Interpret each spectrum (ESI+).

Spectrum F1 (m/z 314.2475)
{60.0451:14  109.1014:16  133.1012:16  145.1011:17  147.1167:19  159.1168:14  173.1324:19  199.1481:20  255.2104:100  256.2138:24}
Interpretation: The ion is C21H32NO+. Confidence 0.96. Retention 7.5 min.
Annotated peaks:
- 255.2104 C19H27+ (loss of C2H5NO)
- 199.1481 C15H19+
- 109.1014 C8H13+
- 60.0451 C2H6NO+

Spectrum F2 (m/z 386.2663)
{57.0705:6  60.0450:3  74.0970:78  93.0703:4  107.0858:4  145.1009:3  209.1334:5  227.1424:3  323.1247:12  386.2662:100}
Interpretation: The ion is C22H37NNaO3+. This ion alone may not settle the call. Confidence 0.98. Retention 7.5 min.
Annotated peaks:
- 386.2662 C22H37NNaO3+ precursor
- 209.1334 C16H17+
- 107.0858 C8H11+
- 93.0703 C7H9+
- 74.0970 C4H12N+
- 57.0705 C4H9+

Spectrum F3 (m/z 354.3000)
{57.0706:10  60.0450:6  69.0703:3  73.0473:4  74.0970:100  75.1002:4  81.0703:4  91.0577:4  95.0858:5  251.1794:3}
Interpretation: The ion is C21H40NO3+. Confidence 1.00. Retention 7.6 min.
Annotated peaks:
- 95.0858 C7H11+
- 81.0703 C6H9+
- 57.0706 C4H9+

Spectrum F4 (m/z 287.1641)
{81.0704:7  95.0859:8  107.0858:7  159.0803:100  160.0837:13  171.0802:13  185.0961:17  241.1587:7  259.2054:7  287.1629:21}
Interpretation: Ion C18H23O3+, likely [M+H]+ of C18H22O3; structure open. Confidence 0.94. Retention 7.6 min.
Structure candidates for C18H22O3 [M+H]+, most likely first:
- Cc1ccc2c(c1)C(=O)CC1C(C)(C(=O)O)CCCC21C, p=20%
- Cc1ccc2c(c1)C1(C)CCCC(C)(C(=O)O)C1CC2=O (in silico), p=3%
- not listed, p=77%
Annotated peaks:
- 287.1629 C18H23O3+ precursor
- 241.1587 C17H21O+ (loss of CH2O2)
- 185.0961 C13H13O+
- 171.0802 C12H11O+
- 159.0803 C11H11O+
- 107.0858 C8H11+
- 95.0859 C7H11+
- 81.0704 C6H9+

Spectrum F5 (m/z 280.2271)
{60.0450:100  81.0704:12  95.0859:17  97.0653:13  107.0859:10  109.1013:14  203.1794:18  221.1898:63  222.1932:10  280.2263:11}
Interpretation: The ion is C17H30NO2+. Confidence 0.99. Retention 7.6 min.
Annotated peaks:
- 280.2263 C17H30NO2+ precursor
- 221.1898 C15H25O+ (loss of C2H5NO)
- 203.1794 C15H23+ (loss of C2H7NO2)
- 109.1013 C8H13+
- 107.0859 C8H11+
- 97.0653 C6H9O+
- 95.0859 C7H11+
- 81.0704 C6H9+
- 60.0450 C2H6NO+

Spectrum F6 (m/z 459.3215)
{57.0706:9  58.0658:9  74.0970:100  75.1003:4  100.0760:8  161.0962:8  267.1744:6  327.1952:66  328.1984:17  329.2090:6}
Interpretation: No confident match or formula. Retention 7.6 min.

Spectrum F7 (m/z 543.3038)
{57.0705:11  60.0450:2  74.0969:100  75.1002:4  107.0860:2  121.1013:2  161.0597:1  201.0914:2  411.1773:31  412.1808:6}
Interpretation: Unknown. Retention 7.7 min.

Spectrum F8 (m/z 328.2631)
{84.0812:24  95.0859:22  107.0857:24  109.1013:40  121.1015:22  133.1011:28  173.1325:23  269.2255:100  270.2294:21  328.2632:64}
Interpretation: The ion is C22H34NO+. This ion alone may not settle the call. Confidence 0.96. Retention 7.7 min.
Annotated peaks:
- 328.2632 C22H34NO+ precursor
- 269.2255 C20H29+ (loss of C2H5NO)
- 109.1013 C8H13+
- 107.0857 C8H11+
- 95.0859 C7H11+
- 84.0812 C5H10N+

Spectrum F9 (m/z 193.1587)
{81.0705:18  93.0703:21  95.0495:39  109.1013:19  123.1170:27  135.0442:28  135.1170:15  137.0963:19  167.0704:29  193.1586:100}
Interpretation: The ion is C13H21O+. Confidence 0.99. Retention 7.8 min.
Structure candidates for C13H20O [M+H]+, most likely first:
- 1-(2,6,6-trimethylcyclohex-3-en-1-yl)but-2-en-1-one, CC=CC(=O)C1C(C)C=CCC1(C)C, p=23%
- 1-[(1R)-2,6,6-trimethylcyclohex-2-en-1-yl]but-2-en-1-one, CC=CC(=O)C1C(C)=CCCC1(C)C, p=14%
- Damascone, CC=CC(=O)C1=C(C)CCCC1(C)C, p=11%
- not listed, p=52%
Annotated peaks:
- 193.1586 C13H21O+ precursor
- 137.0963 C9H13O+ (loss of C4H8)
- 109.1013 C8H13+ (loss of C5H8O)
- 95.0495 C6H7O+ (loss of C7H14)
- 93.0703 C7H9+
- 81.0705 C6H9+

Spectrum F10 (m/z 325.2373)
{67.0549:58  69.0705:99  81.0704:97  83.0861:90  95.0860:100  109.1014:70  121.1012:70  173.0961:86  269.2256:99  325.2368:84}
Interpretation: The ion is C19H33O4+. Confidence 0.99. Retention 7.9 min.
Annotated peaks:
- 325.2368 C19H33O4+ precursor
- 173.0961 C12H13O+
- 109.1014 C8H13+
- 95.0860 C7H11+
- 83.0861 C6H11+
- 81.0704 C6H9+
- 69.0705 C5H9+
- 67.0549 C5H7+

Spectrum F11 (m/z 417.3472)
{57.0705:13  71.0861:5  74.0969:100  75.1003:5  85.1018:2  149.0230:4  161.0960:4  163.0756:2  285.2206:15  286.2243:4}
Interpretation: No confident match or formula. Retention 7.9 min.

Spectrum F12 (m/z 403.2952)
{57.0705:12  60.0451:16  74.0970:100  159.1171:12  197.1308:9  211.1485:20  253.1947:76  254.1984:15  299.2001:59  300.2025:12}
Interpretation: The ion is C24H39N2O3+. This ion alone may not settle the call. Confidence 0.93. Retention 7.9 min.
Annotated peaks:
- 299.2001 C20H27O2+
- 253.1947 C19H25+
- 211.1485 C16H19+
- 74.0970 C4H12N+
- 60.0451 C2H6NO+
- 57.0705 C4H9+

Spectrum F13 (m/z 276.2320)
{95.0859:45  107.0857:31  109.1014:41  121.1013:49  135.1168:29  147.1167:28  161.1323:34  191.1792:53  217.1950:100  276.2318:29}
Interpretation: Ion formula probably C18H30NO+. Confidence 0.82. Retention 8.0 min.
Annotated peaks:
- 276.2318 C18H30NO+ precursor
- 217.1950 C16H25+ (loss of C2H5NO)
- 191.1792 C14H23+ (loss of C4H7NO)
- 161.1323 C12H17+
- 109.1014 C8H13+
- 107.0857 C8H11+
- 95.0859 C7H11+

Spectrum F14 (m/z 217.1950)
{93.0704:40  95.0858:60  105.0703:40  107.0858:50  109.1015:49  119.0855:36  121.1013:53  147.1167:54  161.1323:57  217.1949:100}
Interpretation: The ion is C16H25+. Confidence 1.00. Retention 8.0 min.
Annotated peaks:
- 217.1949 C16H25+ precursor
- 161.1323 C12H17+ (loss of C4H8)
- 119.0855 C9H11+ (loss of C7H14)
- 109.1015 C8H13+
- 107.0858 C8H11+
- 105.0703 C8H9+
- 95.0858 C7H11+
- 93.0704 C7H9+

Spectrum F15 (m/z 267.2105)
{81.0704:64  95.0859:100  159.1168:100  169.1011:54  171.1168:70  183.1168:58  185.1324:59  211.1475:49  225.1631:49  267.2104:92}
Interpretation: The ion is C20H27+. Confidence 1.00. Retention 8.0 min.
Annotated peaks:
- 267.2104 C20H27+ precursor
- 225.1631 C17H21+ (loss of C3H6)
- 211.1475 C16H19+ (loss of C4H8)
- 185.1324 C14H17+ (loss of C6H10)
- 183.1168 C14H15+ (loss of C6H12)
- 171.1168 C13H15+ (loss of C7H12)
- 169.1011 C13H13+ (loss of C7H14)
- 95.0859 C7H11+
- 81.0704 C6H9+

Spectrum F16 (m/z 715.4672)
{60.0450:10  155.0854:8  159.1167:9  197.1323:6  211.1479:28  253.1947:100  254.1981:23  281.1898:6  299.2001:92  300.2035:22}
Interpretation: The ion is C44H63N2O6+. Confidence 0.93. Retention 8.0 min.
Structure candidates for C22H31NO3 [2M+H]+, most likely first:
- CC(=O)NC1CC2C(C)(C(=O)O)CCCC2(C)c2ccc(C(C)C)cc21 (in silico), p=21%
- not listed, p=79%
Annotated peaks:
- 299.2001 C20H27O2+
- 281.1898 C20H25O+
- 253.1947 C19H25+
- 211.1479 C16H19+
- 197.1323 C15H17+
- 155.0854 C12H11+
- 60.0450 C2H6NO+

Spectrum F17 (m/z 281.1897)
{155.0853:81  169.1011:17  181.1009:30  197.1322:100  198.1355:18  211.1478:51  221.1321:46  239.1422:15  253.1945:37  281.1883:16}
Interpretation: The ion is C20H25O+. Confidence 1.00. Retention 8.0 min.
Annotated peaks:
- 281.1883 C20H25O+ precursor
- 253.1945 C19H25+ (loss of CO)
- 239.1422 C17H19O+ (loss of C3H6)
- 221.1321 C17H17+ (loss of C3H8O)
- 211.1478 C16H19+ (loss of C4H6O)
- 197.1322 C15H17+ (loss of C5H8O)
- 181.1009 C14H13+
- 169.1011 C13H13+
- 155.0853 C12H11+

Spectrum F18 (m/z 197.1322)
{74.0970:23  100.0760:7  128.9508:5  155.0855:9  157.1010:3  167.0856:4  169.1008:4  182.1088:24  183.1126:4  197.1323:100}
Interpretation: The ion is C15H17+. Confidence 0.96. Retention 8.0 min.
Annotated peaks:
- 197.1323 C15H17+ precursor
- 182.1088 C14H14+•
- 169.1008 C13H13+ (loss of C2H4)
- 167.0856 C13H11+ (loss of C2H6)
- 157.1010 C12H13+ (loss of C3H4)
- 155.0855 C12H11+ (loss of C3H6)

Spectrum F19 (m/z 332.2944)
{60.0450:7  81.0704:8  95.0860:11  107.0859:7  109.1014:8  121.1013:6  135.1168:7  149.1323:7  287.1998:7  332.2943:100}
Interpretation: The ion is C22H38NO+. Confidence 1.00. Retention 8.1 min.
Annotated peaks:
- 332.2943 C22H38NO+ precursor
- 149.1323 C11H17+
- 109.1014 C8H13+
- 107.0859 C8H11+
- 95.0860 C7H11+
- 81.0704 C6H9+
- 60.0450 C2H6NO+

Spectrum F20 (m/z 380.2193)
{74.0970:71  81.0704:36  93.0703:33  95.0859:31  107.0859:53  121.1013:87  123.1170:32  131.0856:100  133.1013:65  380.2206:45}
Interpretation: The ion is C22H31NNaO3+. Likely class: Prenol lipids. This ion alone may not settle the call. Confidence 0.97. Retention 8.1 min.
Annotated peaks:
- 380.2206 C22H31NNaO3+ precursor
- 107.0859 C8H11+
- 95.0859 C7H11+
- 93.0703 C7H9+
- 81.0704 C6H9+
- 74.0970 C4H12N+

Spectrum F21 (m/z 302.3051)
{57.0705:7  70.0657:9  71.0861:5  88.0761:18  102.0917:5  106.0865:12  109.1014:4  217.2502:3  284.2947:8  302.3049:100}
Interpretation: The ion is C18H40NO2+. Confidence 1.00. Retention 8.1 min.
Annotated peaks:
- 302.3049 C18H40NO2+ precursor
- 284.2947 C18H38NO+ (loss of H2O)
- 109.1014 C8H13+
- 71.0861 C5H11+
- 57.0705 C4H9+

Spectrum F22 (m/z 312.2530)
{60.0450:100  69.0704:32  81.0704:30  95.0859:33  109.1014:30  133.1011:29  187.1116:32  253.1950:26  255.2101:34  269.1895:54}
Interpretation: The ion is C18H34NO3+. Confidence 0.92. Retention 8.2 min.
Annotated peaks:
- 109.1014 C8H13+
- 95.0859 C7H11+
- 81.0704 C6H9+
- 69.0704 C5H9+
- 60.0450 C2H6NO+

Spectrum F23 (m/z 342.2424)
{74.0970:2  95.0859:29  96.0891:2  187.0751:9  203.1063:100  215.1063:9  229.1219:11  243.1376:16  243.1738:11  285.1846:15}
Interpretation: The ion is C22H32NO2+. Confidence 1.00. Retention 8.2 min.
Annotated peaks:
- 285.1846 C19H25O2+ (loss of C3H7N)
- 243.1738 C17H23O+ (loss of C5H9NO)
- 243.1376 C16H19O2+ (loss of C6H13N)
- 229.1219 C15H17O2+
- 215.1063 C14H15O2+
- 203.1063 C13H15O2+
- 187.0751 C12H11O2+
- 95.0859 C7H11+

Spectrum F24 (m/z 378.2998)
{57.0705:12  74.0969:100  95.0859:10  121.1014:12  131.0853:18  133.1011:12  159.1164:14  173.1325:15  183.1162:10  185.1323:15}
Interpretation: The ion is C23H40NO3+. Confidence 0.97. Retention 8.2 min.
Annotated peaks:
- 185.1323 C14H17+
- 183.1162 C14H15+
- 95.0859 C7H11+
- 57.0705 C4H9+

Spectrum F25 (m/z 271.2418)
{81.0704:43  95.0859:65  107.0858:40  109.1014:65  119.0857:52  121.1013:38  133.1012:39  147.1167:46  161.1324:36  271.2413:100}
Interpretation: The ion is C20H31+. Confidence 1.00. Retention 8.2 min.
Annotated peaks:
- 271.2413 C20H31+ precursor
- 161.1324 C12H17+
- 119.0857 C9H11+
- 109.1014 C8H13+
- 107.0858 C8H11+
- 95.0859 C7H11+
- 81.0704 C6H9+

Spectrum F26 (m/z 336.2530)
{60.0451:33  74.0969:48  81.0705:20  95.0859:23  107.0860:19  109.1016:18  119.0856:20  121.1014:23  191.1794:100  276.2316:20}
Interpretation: The ion is C20H34NO3+. Confidence 1.00. Retention 8.2 min.
Annotated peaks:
- 276.2316 C18H30NO+ (loss of C2H4O2)
- 191.1794 C14H23+
- 119.0856 C9H11+
- 109.1016 C8H13+
- 107.0860 C8H11+
- 95.0859 C7H11+
- 81.0705 C6H9+

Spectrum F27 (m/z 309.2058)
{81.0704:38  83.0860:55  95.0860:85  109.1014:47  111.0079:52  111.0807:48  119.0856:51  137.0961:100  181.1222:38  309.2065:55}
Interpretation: The ion is C18H29O4+. Confidence 1.00. Retention 8.3 min.
Annotated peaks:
- 309.2065 C18H29O4+ precursor
- 181.1222 C11H17O2+
- 137.0961 C9H13O+
- 119.0856 C9H11+
- 111.0807 C7H11O+
- 111.0079 C5H3O3+
- 109.1014 C8H13+
- 95.0860 C7H11+
- 83.0860 C6H11+
- 81.0704 C6H9+

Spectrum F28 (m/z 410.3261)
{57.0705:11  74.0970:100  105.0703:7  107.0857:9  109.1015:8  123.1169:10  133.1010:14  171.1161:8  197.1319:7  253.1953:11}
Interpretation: The ion is C24H44NO4+. Confidence 0.97. Retention 8.4 min.
Annotated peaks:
- 197.1319 C15H17+
- 171.1161 C13H15+
- 109.1015 C8H13+
- 107.0857 C8H11+
- 105.0703 C8H9+
- 57.0705 C4H9+

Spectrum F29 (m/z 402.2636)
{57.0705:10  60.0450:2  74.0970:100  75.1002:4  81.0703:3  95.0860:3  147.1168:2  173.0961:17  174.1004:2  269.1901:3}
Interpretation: Unknown. Retention 8.4 min.

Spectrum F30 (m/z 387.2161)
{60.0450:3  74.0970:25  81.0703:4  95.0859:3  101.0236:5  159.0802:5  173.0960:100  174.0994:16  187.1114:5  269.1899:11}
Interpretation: Ion C23H31O5+, likely [M+H]+ of C23H30O5; structure open. Confidence 0.97. Retention 8.4 min.
Structure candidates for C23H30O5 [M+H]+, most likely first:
- CC(=O)c1ccc2c(c1)CCC1C(C)(COC(=O)CCC(=O)O)CCCC21C, p=32%
- CC1=C2CCC3(C)CCCC3(OC(=O)CCC(=O)O)C2CC2CCC(=O)C=C12, p=5%
- not listed, p=63%
Annotated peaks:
- 269.1899 C19H25O+
- 187.1114 C13H15O+
- 173.0960 C12H13O+
- 159.0802 C11H11O+
- 101.0236 C4H5O3+

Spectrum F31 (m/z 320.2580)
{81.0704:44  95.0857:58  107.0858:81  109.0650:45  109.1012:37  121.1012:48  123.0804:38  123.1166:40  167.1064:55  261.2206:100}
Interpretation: The ion is C20H34NO2+. Confidence 0.97. Retention 8.4 min.
Annotated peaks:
- 261.2206 C18H29O+ (loss of C2H5NO)
- 167.1064 C10H15O2+
- 123.0804 C8H11O+
- 109.1012 C8H13+
- 109.0650 C7H9O+
- 107.0858 C8H11+
- 95.0857 C7H11+
- 81.0704 C6H9+

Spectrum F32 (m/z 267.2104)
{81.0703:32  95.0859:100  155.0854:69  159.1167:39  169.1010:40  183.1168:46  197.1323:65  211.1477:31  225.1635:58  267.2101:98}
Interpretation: The ion is C20H27+. Confidence 1.00. Retention 8.4 min.
Annotated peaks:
- 267.2101 C20H27+ precursor
- 225.1635 C17H21+ (loss of C3H6)
- 211.1477 C16H19+ (loss of C4H8)
- 197.1323 C15H17+ (loss of C5H10)
- 183.1168 C14H15+ (loss of C6H12)
- 169.1010 C13H13+ (loss of C7H14)
- 155.0854 C12H11+
- 95.0859 C7H11+
- 81.0703 C6H9+

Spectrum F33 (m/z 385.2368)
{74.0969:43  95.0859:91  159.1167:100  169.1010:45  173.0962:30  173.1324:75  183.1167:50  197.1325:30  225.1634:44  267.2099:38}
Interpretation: The ion is C24H33O4+. Confidence 1.00. Retention 8.4 min.
Annotated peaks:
- 267.2099 C20H27+
- 225.1634 C17H21+
- 197.1325 C15H17+
- 183.1167 C14H15+
- 173.0962 C12H13O+
- 169.1010 C13H13+
- 95.0859 C7H11+

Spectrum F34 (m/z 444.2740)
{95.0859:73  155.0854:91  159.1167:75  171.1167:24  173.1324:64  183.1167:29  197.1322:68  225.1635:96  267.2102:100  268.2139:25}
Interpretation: The ion is C26H38NO5+. Confidence 0.92. Retention 8.5 min.
Annotated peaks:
- 267.2102 C20H27+
- 225.1635 C17H21+
- 197.1322 C15H17+
- 183.1167 C14H15+
- 171.1167 C13H15+
- 155.0854 C12H11+
- 95.0859 C7H11+

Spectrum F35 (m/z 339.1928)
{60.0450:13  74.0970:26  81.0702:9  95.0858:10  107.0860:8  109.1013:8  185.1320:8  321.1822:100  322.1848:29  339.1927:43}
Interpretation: Ion C20H28NaO3+, likely [M+Na]+ of C20H28O3; structure open. Confidence 0.97. Retention 8.5 min.
Structure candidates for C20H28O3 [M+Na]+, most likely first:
- CC(C)(O)c1ccc2c(c1)CCC1C(C)(C(=O)O)CCCC21C, p=18%
- CC1CCC2CC3=C(C(=O)O)C(C=O)CC31C2(C)C1CCCC1, p=6%
- CC(C)c1ccc2c(c1)C(O)CC1C(C)(C(=O)O)CCCC21C, p=4%
- not listed, p=72%
Annotated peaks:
- 339.1927 C20H28NaO3+ precursor
- 321.1822 C20H26NaO2+ (loss of H2O)
- 185.1320 C14H17+
- 109.1013 C8H13+
- 107.0860 C8H11+
- 95.0858 C7H11+
- 81.0702 C6H9+

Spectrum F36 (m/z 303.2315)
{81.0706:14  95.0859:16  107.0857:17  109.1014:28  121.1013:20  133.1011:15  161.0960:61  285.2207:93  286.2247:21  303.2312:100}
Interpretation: The ion is C20H31O2+. Confidence 1.00. Retention 8.5 min.
Structure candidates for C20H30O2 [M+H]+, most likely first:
- Norethandrolone, CCC1(O)CCC2C3CCC4=CC(=O)CCC4C3CCC21C, p=15%
- C=C1C(=O)C23CCC4C(C)(C)CCCC4(C)C2C(O)CC1C3, p=5%
- C=C1C(=O)C23CC1CCC2C1(C)CCCC(C)(C)C1CC3O, p=4%
- Mibolerone, CC1CC2=CC(=O)CCC2C2CCC3(C)C(CCC3(C)O)C12, p=4%
- not listed, p=72%
Annotated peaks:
- 303.2312 C20H31O2+ precursor
- 285.2207 C20H29O+ (loss of H2O)
- 161.0960 C11H13O+
- 109.1014 C8H13+
- 107.0857 C8H11+
- 95.0859 C7H11+
- 81.0706 C6H9+

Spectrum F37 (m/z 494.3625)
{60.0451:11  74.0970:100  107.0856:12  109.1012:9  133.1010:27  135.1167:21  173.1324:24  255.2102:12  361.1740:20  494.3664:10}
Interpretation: The ion is C32H48NO3+. This ion alone may not settle the call. Confidence 0.97. Retention 8.5 min.
Annotated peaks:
- 494.3664 C32H48NO3+ precursor
- 255.2102 C19H27+
- 109.1012 C8H13+
- 107.0856 C8H11+
- 74.0970 C4H12N+
- 60.0451 C2H6NO+

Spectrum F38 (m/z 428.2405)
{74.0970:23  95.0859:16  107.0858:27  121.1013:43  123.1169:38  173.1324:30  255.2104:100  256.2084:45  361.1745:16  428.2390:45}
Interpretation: The ion is C23H35NNaO5+. This ion alone may not settle the call. Confidence 0.93. Retention 8.5 min.
Annotated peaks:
- 428.2390 C23H35NNaO5+ precursor
- 255.2104 C19H27+
- 107.0858 C8H11+
- 95.0859 C7H11+
- 74.0970 C4H12N+

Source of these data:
Source given for the study: environmental samples
MS platform: Q Exactive HF
Preparation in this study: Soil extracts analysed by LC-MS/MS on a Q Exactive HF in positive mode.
Material: forest soil
Method: positive mode LC-MS/MS, Q Exactive HF
Setting: forest
Dataset: Tuebingen Forest Soil Meta-Metabolome
